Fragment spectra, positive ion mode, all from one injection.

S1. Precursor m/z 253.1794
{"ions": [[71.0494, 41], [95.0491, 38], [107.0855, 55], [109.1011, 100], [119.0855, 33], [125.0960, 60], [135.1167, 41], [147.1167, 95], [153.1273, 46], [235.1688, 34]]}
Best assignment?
The ion is C15H25O3+. Estimated probability 1.00. Retention 3.5 min.
Peak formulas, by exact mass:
  71.0494 = C4H7O+
  95.0491 = C6H7O+
  107.0855 = C8H11+
  109.1011 = C8H13+
  119.0855 = C9H11+
  125.0960 = C8H13O+
  135.1167 = C10H15+
  147.1167 = C11H15+
  153.1273 = C10H17O+
  235.1688 = C15H23O2+

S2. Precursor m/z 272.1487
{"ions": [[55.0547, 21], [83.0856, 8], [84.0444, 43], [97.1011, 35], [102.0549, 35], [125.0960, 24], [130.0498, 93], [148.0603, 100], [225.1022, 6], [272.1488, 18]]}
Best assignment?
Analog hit: 3-hydroxylauroyl glutamic acid | CCCCCCCCCC(O)CC(=O)NC(CCC(=O)O)C(=O)O | [M+H-H2O]+ | delta -56.0626 | -C4H8. Ion formula C13H22NO5+. Retention 3.5 min.
Peak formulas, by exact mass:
  55.0547 = C4H7+
  83.0856 = C6H11+
  84.0444 = C4H6NO+
  97.1011 = C7H13+
  102.0549 = C4H8NO2+
  125.0960 = C8H13O+
  130.0498 = C5H8NO3+
  148.0603 = C5H10NO4+
  272.1488 = precursor

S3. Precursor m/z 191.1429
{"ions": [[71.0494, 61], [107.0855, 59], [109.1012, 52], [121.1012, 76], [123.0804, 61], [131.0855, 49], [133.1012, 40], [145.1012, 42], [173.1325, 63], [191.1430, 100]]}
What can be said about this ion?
The ion is C13H19O+. Estimated probability 1.00. Retention 3.5 min.
Peak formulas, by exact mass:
  71.0494 = C4H7O+
  107.0855 = C8H11+
  109.1012 = C8H13+
  121.1012 = C9H13+
  123.0804 = C8H11O+
  131.0855 = C10H11+
  133.1012 = C10H13+
  145.1012 = C11H13+
  173.1325 = C13H17+
  191.1430 = precursor

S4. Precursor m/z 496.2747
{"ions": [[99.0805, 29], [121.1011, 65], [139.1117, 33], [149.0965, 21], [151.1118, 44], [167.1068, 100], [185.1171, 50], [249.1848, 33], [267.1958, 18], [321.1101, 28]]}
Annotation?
Likely formula C22H38O11 ([M+NH4]+, ion C22H42NO11+). Estimated probability 0.96. Retention 3.5 min.
Peak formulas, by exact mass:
  99.0805 = C6H11O+
  121.1011 = C9H13+
  139.1117 = C9H15O+
  149.0965 = C10H13O+
  151.1118 = C10H15O+
  167.1068 = C10H15O2+
  185.1171 = C10H17O3+
  249.1848 = C16H25O2+
  267.1958 = C16H27O3+

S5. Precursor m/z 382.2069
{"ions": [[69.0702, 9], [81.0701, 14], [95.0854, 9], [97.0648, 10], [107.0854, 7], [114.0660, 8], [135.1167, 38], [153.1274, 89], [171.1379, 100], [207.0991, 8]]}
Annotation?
Likely formula C16H28O9 ([M+NH4]+, ion C16H32NO9+). Estimated probability 0.96. Retention 3.5 min.
Peak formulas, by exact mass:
  69.0702 = C5H9+
  81.0701 = C6H9+
  95.0854 = C7H11+
  97.0648 = C6H9O+
  107.0854 = C8H11+
  135.1167 = C10H15+
  153.1274 = C10H17O+
  171.1379 = C10H19O2+

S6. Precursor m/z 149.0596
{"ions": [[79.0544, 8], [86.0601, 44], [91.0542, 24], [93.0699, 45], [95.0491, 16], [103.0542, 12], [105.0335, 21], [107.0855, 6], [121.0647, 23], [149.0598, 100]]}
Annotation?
The ion is C9H9O2+. Estimated probability 0.99. Retention 3.5 min.
Peak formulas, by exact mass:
  79.0544 = C6H7+
  91.0542 = C7H7+
  93.0699 = C7H9+
  95.0491 = C6H7O+
  103.0542 = C8H7+
  105.0335 = C7H5O+
  121.0647 = C8H9O+
  149.0598 = precursor

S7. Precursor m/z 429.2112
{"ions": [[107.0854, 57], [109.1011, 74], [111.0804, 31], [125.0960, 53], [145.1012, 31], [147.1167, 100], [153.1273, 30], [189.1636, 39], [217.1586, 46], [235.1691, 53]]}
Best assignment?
The ion is C21H33O9+. Estimated probability 0.93. Retention 3.6 min.
Peak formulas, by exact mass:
  107.0854 = C8H11+
  109.1011 = C8H13+
  111.0804 = C7H11O+
  125.0960 = C8H13O+
  145.1012 = C11H13+
  147.1167 = C11H15+
  153.1273 = C10H17O+
  189.1636 = C14H21+
  217.1586 = C15H21O+
  235.1691 = C15H23O2+

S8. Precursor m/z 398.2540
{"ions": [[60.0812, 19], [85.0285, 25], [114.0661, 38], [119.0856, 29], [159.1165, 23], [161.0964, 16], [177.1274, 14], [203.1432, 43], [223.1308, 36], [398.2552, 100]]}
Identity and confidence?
Lipid: CAR 14:3;O2 (C21H35NO6, [M+H]+). Retention 3.5 min.
Peak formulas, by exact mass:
  60.0812 = C3H10N+
  85.0285 = C4H5O2+
  119.0856 = C9H11+
  159.1165 = C12H15+
  161.0964 = C11H13O+
  177.1274 = C12H17O+
  203.1432 = C14H19O+
  398.2552 = precursor

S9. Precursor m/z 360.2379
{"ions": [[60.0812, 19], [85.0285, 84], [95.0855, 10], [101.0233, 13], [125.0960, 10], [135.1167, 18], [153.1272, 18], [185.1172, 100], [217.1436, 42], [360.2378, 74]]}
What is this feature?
Fragments are those of a acylcarnitine. Mass fits CAR 11:1;O2, C18H33NO6, as [M+H]+. The places of the oxygens and of any double bond are not determined. Retention 3.5 min.
Peak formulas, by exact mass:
  60.0812 = C3H10N+
  85.0285 = C4H5O2+
  95.0855 = C7H11+
  101.0233 = C4H5O3+
  125.0960 = C8H13O+
  135.1167 = C10H15+
  153.1272 = C10H17O+
  185.1172 = C10H17O3+
  217.1436 = C11H21O4+
  360.2378 = precursor

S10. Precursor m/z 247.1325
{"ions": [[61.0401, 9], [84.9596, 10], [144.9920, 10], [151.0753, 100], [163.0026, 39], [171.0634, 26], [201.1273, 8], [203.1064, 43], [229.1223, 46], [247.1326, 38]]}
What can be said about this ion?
The ion is C15H19O3+. Estimated probability 1.00. Retention 3.5 min.
Peak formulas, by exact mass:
  151.0753 = C9H11O2+
  201.1273 = C14H17O+
  203.1064 = C13H15O2+
  229.1223 = C15H17O2+
  247.1326 = precursor

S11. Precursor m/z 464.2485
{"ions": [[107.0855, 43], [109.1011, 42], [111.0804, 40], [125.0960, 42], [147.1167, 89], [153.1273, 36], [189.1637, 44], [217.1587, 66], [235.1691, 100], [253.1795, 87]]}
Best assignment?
Likely formula C21H34O10 ([M+NH4]+, ion C21H38NO10+). Estimated probability 0.97. Retention 3.6 min.
Peak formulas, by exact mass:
  107.0855 = C8H11+
  109.1011 = C8H13+
  111.0804 = C7H11O+
  125.0960 = C8H13O+
  147.1167 = C11H15+
  153.1273 = C10H17O+
  189.1637 = C14H21+
  217.1587 = C15H21O+
  235.1691 = C15H23O2+
  253.1795 = C15H25O3+

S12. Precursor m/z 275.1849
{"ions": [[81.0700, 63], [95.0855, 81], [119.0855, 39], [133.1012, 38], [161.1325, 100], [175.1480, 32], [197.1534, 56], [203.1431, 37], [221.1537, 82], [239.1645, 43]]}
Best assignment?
Formula only (level 4): C14H26O5, [M+H]+. Retention 3.5 min.
Peak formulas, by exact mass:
  81.0700 = C6H9+
  95.0855 = C7H11+
  119.0855 = C9H11+
  133.1012 = C10H13+
  161.1325 = C12H17+
  175.1480 = C13H19+
  197.1534 = C12H21O2+
  203.1431 = C14H19O+
  221.1537 = C14H21O2+
  239.1645 = C14H23O3+

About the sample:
Sample origin: Homo sapiens
Acquired on: Q Exactive
Method: C18 RP-UHPLC, positive mode, Q Exactive
Material: urine
Title: IIN - Seed Urine Data
